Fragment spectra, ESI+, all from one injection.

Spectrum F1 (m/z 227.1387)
44.0115	4
44.0487	3
54.0340	4	C3H4N+
55.0541	15	C4H7+
56.9642	3
67.0410	3
67.0519	3
81.0571	4
82.0644	12	C5H8N+
84.0445	4	C4H6NO+
97.0738	3
109.0761	5	C6H9N2+
110.0591	18	C6H8NO+
121.0756	22	C7H9N2+
127.0868	4	C6H11N2O+
135.0925	4
137.0696	4
139.0869	8	C7H11N2O+ loss of C4H8O2
146.0952	5	C10H12N+ loss of CH7NO3
149.0705	20	C8H9N2O+ loss of C3H10O2
152.0935	3
167.0810	15	C8H11N2O2+ loss of C3H8O
173.1068	8	C11H13N2+ loss of 3 H2O
181.1336	8	C10H17N2O+ loss of CH2O2
191.1180	100	C11H15N2O+ loss of 2 H2O
196.1207	4
209.1288	28	C11H17N2O2+ loss of H2O
227.1395	8	C11H19N2O3+ (precursor)
-> Likely formula C11H18N2O3 ([M+H]+, ion C11H19N2O3+). Estimated probability 0.91. RT 245 s.

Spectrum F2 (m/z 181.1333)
41.0380	92	C3H5+
42.0333	62	C2H4N+
43.0535	98	C3H7+
54.0333	5	C3H4N+
55.0540	29	C4H7+
56.0481	9
56.9638	35
57.0692	17	C4H9+
59.0480	19
66.0335	16	C4H4N+
67.0531	8	C5H7+
68.0492	100	C4H6N+
69.0574	29
70.0645	83	C4H8N+
72.0129	7
77.0377	29	C6H5+
80.0492	23	C5H6N+
83.0607	20	C4H7N2+ loss of C6H10O
84.0809	4	C5H10N+ loss of C5H7NO
89.0381	5	C7H5+ loss of C3H12N2O
94.0628	9
107.0736	10	C7H9N+•
108.0807	16	C7H10N+ loss of C3H7NO
110.0596	9	C6H8NO+ loss of C4H9N
111.0530	5
120.0773	5
136.0600	7
151.0859	41	C8H11N2O+ loss of C2H6
-> Likely formula C10H16N2O ([M+H]+, ion C10H17N2O+). Estimated probability 0.91. RT 243 s.

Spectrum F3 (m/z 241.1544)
69.0701	3
79.0538	3
81.0552	2
82.0648	3
94.0647	6	C6H8N+
95.0721	8
108.0799	5	C7H10N+
110.0603	2
135.0912	23	C8H11N2+
148.1115	2
149.0714	4
149.1069	5	C9H13N2+ loss of C3H8O3
150.0771	3
160.1107	2
162.0788	3
163.0859	96	C9H11N2O+ loss of C3H10O2
163.1525	2
164.0957	6
177.1021	21	C10H13N2O+ loss of C2H8O2
177.1383	9	C11H17N2+ loss of CH2O2 + H2O
178.1176	2
179.1181	7	C10H15N2O+ loss of C2H6O2
181.0966	4
187.1226	3
189.1002	2
190.1101	4
205.1332	100	C12H17N2O+ loss of 2 H2O
223.1442	46	C12H19N2O2+ loss of H2O
-> Likely formula C12H20N2O3 ([M+H]+, ion C12H21N2O3+). Class: Diazines. Estimated probability 0.97. RT 249 s.
Possible structures for C12H20N2O3 [M+H]+ (probability): CCC(C)(O)c1cnc(CC(C)C)c(=O)n1O 24% | CCC(C)(O)c1cnc(C(O)C(C)C)c(=O)[nH]1 (in silico) 3% | not listed 73%

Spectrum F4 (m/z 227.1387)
55.0537	1
73.0640	2
82.0647	2
110.0596	13	C6H8NO+
127.0860	6	C6H11N2O+
139.0851	1
149.0705	3
191.1180	100	C11H15N2O+ loss of 2 H2O
191.1876	2
192.1236	2
209.1285	58	C11H17N2O2+ loss of H2O
227.1394	20	C11H19N2O3+ (precursor)
-> Likely formula C11H18N2O3 ([M+H]+, ion C11H19N2O3+). Estimated probability 0.99. RT 242 s.

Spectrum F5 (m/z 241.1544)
84.9596	2
94.0638	2
118.0152	1
121.0750	2
125.9535	2
136.0924	1
162.1154	2
163.0866	5	C9H11N2O+ loss of C3H10O2
164.0910	1
165.1028	2
171.0560	2
177.1344	1
181.0981	1
181.9852	2
195.1148	1
196.9429	1
205.1337	35	C12H17N2O+ loss of 2 H2O
205.1793	1
213.1248	1
223.1438	100	C12H19N2O2+ loss of H2O
223.2010	1
241.1544	19	C12H21N2O3+ (precursor)
-> Likely formula C12H20N2O3 ([M+H]+, ion C12H21N2O3+). Estimated probability 0.98. RT 247 s.

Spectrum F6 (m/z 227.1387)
43.0541	5	C3H7+
55.0542	15	C4H7+
81.9606	4
82.0651	22	C5H8N+
83.0488	4	C5H7O+
96.0115	4
110.0595	13	C6H8NO+
121.0757	7	C7H9N2+
124.0637	3
126.0416	4
130.0618	4
132.0802	5	C9H10N+ loss of C2H9NO3
137.1075	3
138.0774	4
149.0706	63	C8H9N2O+ loss of C3H10O2
149.1080	3
150.0793	7
151.0868	4	C8H11N2O+ loss of C3H8O2
152.0943	7
163.0861	7	C9H11N2O+ loss of C2H8O2
163.1211	4
167.1166	6	C9H15N2O+ loss of C2H4O2
173.1063	16	C11H13N2+ loss of 3 H2O
176.0947	5
177.1008	7	C10H13N2O+ loss of CH6O2
191.1178	100	C11H15N2O+ loss of 2 H2O
209.1284	6	C11H17N2O2+ loss of H2O
227.1378	9	C11H19N2O3+ (precursor)
-> Likely formula C11H18N2O3 ([M+H]+, ion C11H19N2O3+). Estimated probability 0.99. RT 246 s.
Possible structures for C11H18N2O3 [M+H]+ (probability): Mutaaspergillic acid, CC(C)Cc1ncc(C(C)(C)O)n(O)c1=O 12% | CC(CO)Cc1ncc(C(C)C)n(O)c1=O (in silico) 4% | CC(C)C(O)c1ncc(C(C)(C)O)[nH]c1=O (in silico) 3% | not listed 81%

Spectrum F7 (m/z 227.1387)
55.0542	5	C4H7+
57.0690	1
68.0491	1
73.0645	6	C4H9O+
82.0649	3
84.0802	4
94.0649	2
99.0932	1
110.0596	24	C6H8NO+
127.0861	10	C6H11N2O+
139.0853	1
149.0712	4	C8H9N2O+ loss of C3H10O2
155.0803	3
163.0852	1
165.1032	1
167.0812	4
173.1067	2
181.1345	4
191.1180	100	C11H15N2O+ loss of 2 H2O
191.1862	1
192.1225	2
209.0876	1
209.1281	65	C11H17N2O2+ loss of H2O
209.1827	1
227.1388	56	C11H19N2O3+ (precursor)
-> Likely formula C11H18N2O3 ([M+H]+, ion C11H19N2O3+). Estimated probability 0.98. RT 243 s.

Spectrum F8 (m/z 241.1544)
55.0552	2
79.0538	1
80.0496	2
82.0631	2
84.0800	2
93.0698	2
94.0646	9	C6H8N+
95.0720	4
96.0807	3
107.0622	2
111.0891	1
114.1258	1
135.0911	11	C8H11N2+
137.0704	2
145.0875	2
149.0703	1
149.1071	2
163.0863	40	C9H11N2O+ loss of C3H10O2
164.0949	4
165.0993	2
177.1018	7	C10H13N2O+ loss of C2H8O2
177.1398	5
179.1174	7	C10H15N2O+ loss of C2H6O2
187.1227	2
195.1123	2
205.1336	100	C12H17N2O+ loss of 2 H2O
205.2061	2
223.1437	35	C12H19N2O2+ loss of H2O
-> Likely formula C12H20N2O3 ([M+H]+, ion C12H21N2O3+). Class: Diazines. Estimated probability 0.98. RT 251 s.
Possible structures for C12H20N2O3 [M+H]+ (probability): CCC(C)(O)c1cnc(CC(C)C)c(=O)n1O 24% | CCC(C)(O)c1cnc(C(O)C(C)C)c(=O)[nH]1 (in silico) 3% | not listed 73%

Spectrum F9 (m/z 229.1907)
41.0388	56	C3H5+
42.0329	19	C2H4N+
43.0184	39	C2H3O+
43.0541	100	C3H7+
46.0280	59	CH4NO+
55.0542	36	C4H7+
56.0489	55	C3H6N+
56.9647	21
57.0698	77	C4H9+
58.0645	17	C3H8N+
60.0445	83	C2H6NO+
69.0696	21	C5H9+
70.0647	39	C4H8N+
71.9781	31
72.0805	45	C4H10N+
79.0367	35
79.0541	23	C6H7+
81.0698	69	C6H9+
86.0958	66	C5H12N+
94.0526	14	C5H6N2+•
95.0599	33	C5H7N2+
98.0962	58	C6H12N+
108.0658	30
109.0761	19	C6H9N2+
116.1068	27	C6H14NO+
138.1154	34
152.1303	13
181.1670	9
-> Likely formula C12H24N2O2 ([M+H]+, ion C12H25N2O2+). Estimated probability 0.90. RT 248 s.

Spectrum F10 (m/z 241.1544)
53.0371	2
73.0645	4	C4H9O+
81.0696	3
94.0632	3
95.0719	8
96.0806	2
107.0615	2
109.0778	1
110.0846	1
118.0651	2
135.0907	3
140.9590	2
145.0867	2
152.0928	1
153.0689	2
163.0860	21	C9H11N2O+ loss of C3H10O2
165.1029	2
171.0903	3
177.1027	17	C10H13N2O+ loss of C2H8O2
177.1388	5	C11H17N2+ loss of CH2O2 + H2O
189.1028	1
190.1095	2
193.1315	2
205.1333	100	C12H17N2O+ loss of 2 H2O
205.1888	2
206.1356	3
223.1432	18	C12H19N2O2+ loss of H2O
241.1559	1	C12H21N2O3+ (precursor)
-> Likely formula C12H20N2O3 ([M+H]+, ion C12H21N2O3+). Estimated probability 0.98. RT 242 s.
Possible structures for C12H20N2O3 [M+H]+ (probability): CCC(C)(O)c1cnc(CC(C)C)c(=O)n1O 24% | CCC(C)(O)c1cnc(C(O)C(C)C)c(=O)[nH]1 (in silico) 3% | not listed 73%

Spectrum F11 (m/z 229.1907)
42.0331	7	C2H4N+
43.0166	5
58.0635	4
65.0386	6	C5H5+
67.0407	6
69.0689	8	C5H9+
72.0806	14	C4H10N+
74.0226	2
79.0537	5	C6H7+
81.0696	8	C6H9+
84.9585	3
86.0962	63	C5H12N+
95.0483	5	C6H7O+
98.0082	3
98.0956	24	C6H12N+
99.0929	1
111.0751	4
112.0631	2
113.1049	2
116.1065	100	C6H14NO+
116.1488	4
125.1057	4
137.1064	4
157.0961	5	C7H13N2O2+ loss of C5H12
170.0678	3
173.2041	2
179.1453	4
181.1700	38	C11H21N2+ loss of CH4O2
-> Likely formula C12H24N2O2 ([M+H]+, ion C12H25N2O2+). Estimated probability 0.89. RT 252 s.

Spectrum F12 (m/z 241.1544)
55.0545	3
60.0795	3
73.0651	2
80.0511	2
84.0821	5
95.0710	2
124.0054	3
135.0943	3
148.0731	4
152.0385	7
163.0869	16	C9H11N2O+ loss of C3H10O2
163.1414	2
180.1384	4	C11H18NO+ loss of CH3NO2
181.1808	1
185.0572	7
185.1288	6	C9H17N2O2+ loss of C3H4O
187.1242	4
190.1081	4
191.0461	3
193.1314	4
205.1337	100	C12H17N2O+ loss of 2 H2O
205.1886	2
205.2085	1
223.1436	83	C12H19N2O2+ loss of H2O
223.1985	2
223.2238	3
224.1447	2
241.1551	97	C12H21N2O3+ (precursor)
-> Likely formula C12H20N2O3 ([M+H]+, ion C12H21N2O3+). Estimated probability 0.96. RT 246 s.

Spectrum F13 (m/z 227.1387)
55.0537	1
70.0650	4
73.0646	6	C4H9O+
80.0491	1
82.0638	9
84.0815	2
98.9750	4
109.0750	2
110.0599	7	C6H8NO+
115.9933	3
127.0854	3
137.0698	1
138.0797	2
142.0302	2
148.1104	3
149.0706	6	C8H9N2O+ loss of C3H10O2
150.0718	2
155.0808	3
183.1120	7	C9H15N2O2+ loss of C2H4O
191.1180	52	C11H15N2O+ loss of 2 H2O
191.8309	1
192.1233	1
192.1863	1
209.1041	3
209.1284	100	C11H17N2O2+ loss of H2O
209.1982	1
227.1391	33	C11H19N2O3+ (precursor)
-> Likely formula C11H18N2O3 ([M+H]+, ion C11H19N2O3+). Estimated probability 0.96. RT 246 s.

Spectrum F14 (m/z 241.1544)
79.0545	2
80.0491	2
94.0647	15	C6H8N+
95.0728	12
108.0796	3
118.0648	2
123.0917	3
124.0757	2
135.0917	20	C8H11N2+
136.0979	2
149.0708	2
149.1075	3
160.1137	2
162.0786	2
163.0863	79	C9H11N2O+ loss of C3H10O2
164.0939	3
165.1030	5
177.1027	14	C10H13N2O+ loss of C2H8O2
177.1387	11	C11H17N2+ loss of CH2O2 + H2O
178.1100	2
179.1168	6	C10H15N2O+ loss of C2H6O2
187.1238	2
190.1090	3
195.1522	2
205.1337	100	C12H17N2O+ loss of 2 H2O
205.2050	2
206.1349	2
223.1443	54	C12H19N2O2+ loss of H2O
-> Likely formula C12H20N2O3 ([M+H]+, ion C12H21N2O3+). Class: Diazines. Estimated probability 0.98. RT 250 s.
Possible structures for C12H20N2O3 [M+H]+ (probability): CCC(C)(O)c1cnc(CC(C)C)c(=O)n1O 24% | CCC(C)(O)c1cnc(C(O)C(C)C)c(=O)[nH]1 (in silico) 3% | not listed 73%

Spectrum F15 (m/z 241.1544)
42.0320	2
67.0541	2
68.9985	2
69.0702	3
77.0369	3
84.0812	3
94.0644	13	C6H8N+
95.0724	5
96.0789	3
108.0367	2
122.9677	1
123.0553	2
132.0683	1
135.0916	9	C8H11N2+
136.0770	3
149.0717	1
152.0943	3
160.1068	4
163.0856	35	C9H11N2O+ loss of C3H10O2
164.0904	4
169.0750	2
177.1026	7	C10H13N2O+ loss of C2H8O2
177.1384	3
187.1236	1
205.1337	100	C12H17N2O+ loss of 2 H2O
205.1927	2
223.1429	10	C12H19N2O2+ loss of H2O
241.1557	3	C12H21N2O3+ (precursor)
-> Likely formula C12H20N2O3 ([M+H]+, ion C12H21N2O3+). Estimated probability 0.98. RT 244 s.
Possible structures for C12H20N2O3 [M+H]+ (probability): CCC(C)(O)c1cnc(CC(C)C)c(=O)n1O 24% | CCC(C)(O)c1cnc(C(O)C(C)C)c(=O)[nH]1 (in silico) 3% | not listed 73%

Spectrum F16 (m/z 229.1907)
42.0339	6	C2H4N+
57.0695	5	C4H9+
60.0437	6	C2H6NO+
72.0806	10	C4H10N+
74.0239	4
74.0602	5	C3H8NO+
86.0958	23	C5H12N+
98.0964	41	C6H12N+
110.0966	2
116.1067	100	C6H14NO+
127.0877	2
132.1011	14	C6H14NO2+ loss of C6H11N
133.0458	3
139.1221	31	C8H15N2+ loss of C4H10O2
152.1301	8
157.0974	8	C7H13N2O2+ loss of C5H12
159.1150	3
166.1229	4	C10H16NO+ loss of C2H9NO
181.1699	63	C11H21N2+ loss of CH4O2
184.0058	2
184.1666	6
193.0490	5
194.1520	7
196.1563	5
199.1455	2
211.1809	63	C12H23N2O+ loss of H2O
211.2370	2
229.1884	10	C12H25N2O2+ (precursor)
-> Likely formula C12H24N2O2 ([M+H]+, ion C12H25N2O2+). Estimated probability 0.91. RT 248 s.
Possible structures for C12H24N2O2 [M+H]+ (probability): 2-amino-4-methyl-N-[(2S)-1-oxohexan-2-yl]pentanamide, CCCCC(C=O)NC(=O)C(N)CC(C)C 7% | CC(C)CC(C=O)NC(=O)C(N)CC(C)C 6% | not listed 87%

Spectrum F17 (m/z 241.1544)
96.0797	1
102.0546	2
134.0933	1
145.0764	1
177.1018	2
179.1166	3
181.9861	2
190.1108	2
196.1309	1
205.1336	100	C12H17N2O+ loss of 2 H2O
209.1282	2
223.1444	95	C12H19N2O2+ loss of H2O
223.2230	1
224.1449	2
241.1543	49	C12H21N2O3+ (precursor)
-> Likely formula C12H20N2O3 ([M+H]+, ion C12H21N2O3+). Class: Diazines. Estimated probability 0.98. RT 242 s.

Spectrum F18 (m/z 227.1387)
55.0531	3
73.0658	2
84.0808	3
98.0787	1
110.0597	19	C6H8NO+
121.0773	3
127.0860	19	C6H11N2O+
131.0698	3
149.0702	1
155.0805	1
158.0833	2
162.0932	2
163.0852	4	C9H11N2O+ loss of C2H8O2
167.1254	1
174.0942	3
181.1360	2
182.0919	4
183.1122	3
184.0809	1
191.1173	99	C11H15N2O+ loss of 2 H2O
191.1874	1
191.2402	1
192.1247	2
198.0656	3
209.1286	100	C11H17N2O2+ loss of H2O
209.2032	1
210.0092	1
227.1394	60	C11H19N2O3+ (precursor)
-> Likely formula C11H18N2O3 ([M+H]+, ion C11H19N2O3+). Class: Diazines. Estimated probability 0.97. RT 245 s.

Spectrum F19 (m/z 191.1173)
53.0390	19	C4H5+
55.0537	13	C4H7+
56.9643	16
67.0408	8
67.0543	16	C5H7+
69.0694	15	C5H9+
77.0382	11	C6H5+
80.0496	14	C5H6N+
81.0571	10
94.0657	14	C6H8N+ loss of C5H7NO
96.0110	11
106.0519	11	C6H6N2+•
107.0598	26	C6H7N2+ loss of C5H8O
109.0759	11	C6H9N2+ loss of C5H6O
121.0763	97	C7H9N2+ loss of C4H6O
131.0718	9
131.0860	9	C10H11+ loss of CH4N2O
132.0678	19	C8H8N2+•
133.0744	18
135.0531	10
148.0971	6
149.0712	100	C8H9N2O+ loss of C3H6
150.0780	28	C8H10N2O+•
157.0768	20
163.0891	13
173.1066	21	C11H13N2+ loss of H2O
175.0873	20
191.1191	39	C11H15N2O+ (precursor)
-> The ion is C11H15N2O+. Estimated probability 0.93. RT 241 s.

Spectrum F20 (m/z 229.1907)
41.0380	67	C3H5+
42.0335	16	C2H4N+
43.0541	45	C3H7+
44.0493	74	C2H6N+
46.0279	31	CH4NO+
53.0375	32	C4H5+
56.0489	17	C3H6N+
57.0563	7
57.0698	36	C4H9+
57.9340	11
58.0637	51
60.0444	54	C2H6NO+
67.0525	10
69.0694	34	C5H9+
72.0817	13
79.0540	17	C6H7+
81.0704	32	C6H9+
86.0961	100	C5H12N+
96.0673	11
98.0471	31
98.0965	16	C6H12N+
99.0904	8	C5H11N2+
116.1070	27	C6H14NO+
122.0838	16	C7H10N2+•
151.1232	55	C9H15N2+ loss of C3H10O2
152.1302	7
159.0104	11
196.8943	6
-> Likely formula C12H24N2O2 ([M+H]+, ion C12H25N2O2+). Estimated probability 0.91. RT 250 s.

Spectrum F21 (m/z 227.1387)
42.0335	37	C2H4N+
44.0478	19
53.0383	95	C4H5+
55.0542	94	C4H7+
56.0489	19	C3H6N+
65.0382	27	C5H5+
67.0411	50
67.0535	55	C5H7+
68.0490	21	C4H6N+
77.0376	21	C6H5+
79.0541	22	C6H7+
80.0497	55	C5H6N+
81.0574	33
82.0653	31	C5H8N+
94.0645	62	C6H8N+
106.0527	17	C6H6N2+•
107.0604	19	C6H7N2+
109.0752	17	C6H9N2+
121.0758	100	C7H9N2+
133.0789	19
137.0700	39	C7H9N2O+ loss of C4H10O2
138.0767	20
145.0761	27	C9H9N2+ loss of C2H10O3
147.0903	27	C9H11N2+ loss of C2H8O3
149.0702	20	C8H9N2O+ loss of C3H10O2
153.0667	21
161.0703	22	C9H9N2O+ loss of C2H10O2
175.0851	24
-> Likely formula C11H18N2O3 ([M+H]+, ion C11H19N2O3+). Estimated probability 0.97. RT 243 s.

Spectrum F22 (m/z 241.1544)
135.0917	1
163.0857	6	C9H11N2O+ loss of C3H10O2
177.1019	3
179.1182	2
205.1330	32	C12H17N2O+ loss of 2 H2O
223.1442	100	C12H19N2O2+ loss of H2O
223.2218	2
224.1450	1
241.1551	11	C12H21N2O3+ (precursor)
-> Likely formula C12H20N2O3 ([M+H]+, ion C12H21N2O3+). Estimated probability 0.99. RT 249 s.

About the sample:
Organism: Aspergillus section Flavi
Instrument: Agilent Quadrupole Time-of-Flight LC/MS
Medium: Czapek yeast agar (CYA)
Time: 7 days
Extract: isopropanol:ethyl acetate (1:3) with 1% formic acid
Material: agar culture plugs
Project: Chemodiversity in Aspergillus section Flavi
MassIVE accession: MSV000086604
